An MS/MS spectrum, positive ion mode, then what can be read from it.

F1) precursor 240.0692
240.0688 / 100 [C11H14NO3S+ precursor]
224.0075 / 6
212.0372 / 7 [C9H10NO3S+ (C2H4 lost)]
194.0261 / 6 [C9H8NO2S+ (C2H6O lost)]
182.0267 / 22 [C8H8NO2S+ (C3H6O lost)]
170.0265 / 6 [C7H8NO2S+ (C4H6O lost)]
168.0117 / 6 [C7H6NO2S+ (C4H8O lost)]
167.0035 / 5 [C7H5NO2S+•]
164.0699 / 6 [C9H10NO2+ (C2H4OS lost)]
155.0172 / 5
Which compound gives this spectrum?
Ion formula C11H14NO3S+; adduct and structure open. Estimated probability 0.97. Elutes at 5.5 min.

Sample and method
Species: Burkholderia
Acquired on: impact
This injection: strain: Burkholderia cenocepacia C5424; medium: LB; extract: ethyl acetate; time: 48 h
Project: Burkholderia trimethoprim LB
